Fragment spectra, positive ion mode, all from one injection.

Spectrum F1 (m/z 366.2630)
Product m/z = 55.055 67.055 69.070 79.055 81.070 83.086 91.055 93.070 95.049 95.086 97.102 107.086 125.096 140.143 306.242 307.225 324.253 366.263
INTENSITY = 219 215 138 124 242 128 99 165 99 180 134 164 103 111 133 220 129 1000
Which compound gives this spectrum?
The ion is C21H36NO4+. RT 186 s.
Peak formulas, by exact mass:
- 55.055 C4H7+
- 67.055 C5H7+
- 69.070 C5H9+
- 79.055 C6H7+
- 81.070 C6H9+
- 83.086 C6H11+
- 91.055 C7H7+
- 93.070 C7H9+
- 95.049 C6H7O+
- 95.086 C7H11+
- 97.102 C7H13+
- 107.086 C8H11+
- 125.096 C8H13O+
- 140.143 C9H18N+
- 306.242 C19H32NO2+ (C2H4O2 lost)
- 324.253 C19H34NO3+ (C2H2O lost)
- 366.263 precursor

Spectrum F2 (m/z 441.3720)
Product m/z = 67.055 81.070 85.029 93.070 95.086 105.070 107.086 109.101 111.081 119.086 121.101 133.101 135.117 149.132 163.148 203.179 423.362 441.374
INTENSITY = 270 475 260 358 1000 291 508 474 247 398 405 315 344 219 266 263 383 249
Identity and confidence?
The ion is C30H49O2+. RT 184 s.
Structure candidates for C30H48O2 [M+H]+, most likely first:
- allobetulone, CC1(C)CCC23CCC4(C)C(CCC5C6(C)CCC(=O)C(C)(C)C6CCC54C)C2C1OC3 0.08
- Betulinaldehyde, C=C(C)C1CCC2(C=O)CCC3(C)C(CCC4C5(C)CCC(O)C(C)(C)C5CCC43C)C12 0.04
- CC1(C)CCC23CCC4(C)C(CCC5C6(C)C(=O)CCC(C)(C)C6CCC54C)C2C1OC3 0.04
- C=C(C=O)C1CCC2(C)CCC3(C)C(CCC4C5(C)CCC(O)C(C)(C)C5CCC43C)C12 0.03
- none of these 0.81
Peak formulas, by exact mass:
- 67.055 C5H7+
- 81.070 C6H9+
- 85.029 C4H5O2+
- 93.070 C7H9+
- 95.086 C7H11+
- 105.070 C8H9+
- 107.086 C8H11+
- 109.101 C8H13+
- 111.081 C7H11O+
- 119.086 C9H11+
- 121.101 C9H13+
- 133.101 C10H13+
- 135.117 C10H15+
- 149.132 C11H17+
- 163.148 C12H19+
- 203.179 C15H23+
- 423.362 C30H47O+ (H2O lost)
- 441.374 precursor

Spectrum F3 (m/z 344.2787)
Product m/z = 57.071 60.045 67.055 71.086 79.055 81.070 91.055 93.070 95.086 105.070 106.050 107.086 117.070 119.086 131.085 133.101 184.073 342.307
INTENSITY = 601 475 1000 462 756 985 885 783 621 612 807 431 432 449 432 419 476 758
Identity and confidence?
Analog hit: FA 22:4 amide of serine | [M+H]+ | delta -76.0313 | -C6H4. So [M+H]+ of C19H37NO4. The scaffold is a hypothesis. RT 184 s.
Peak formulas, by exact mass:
- 57.071 C4H9+
- 60.045 C2H6NO+
- 67.055 C5H7+
- 71.086 C5H11+
- 79.055 C6H7+
- 81.070 C6H9+
- 91.055 C7H7+
- 93.070 C7H9+
- 95.086 C7H11+
- 105.070 C8H9+
- 106.050 C3H8NO3+
- 107.086 C8H11+
- 117.070 C9H9+
- 119.086 C9H11+
- 131.085 C10H11+
- 133.101 C10H13+

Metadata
Sample origin: Mus musculus
Acquired on: Q Exactive Plus
Sample metadata: time: 17 days after infection; method: C8 column, positive mode, Q Exactive Plus; health: acute Chagas disease; material: oesophagus; treatment: infected, carnitine; strain: C3H/HeJ
Data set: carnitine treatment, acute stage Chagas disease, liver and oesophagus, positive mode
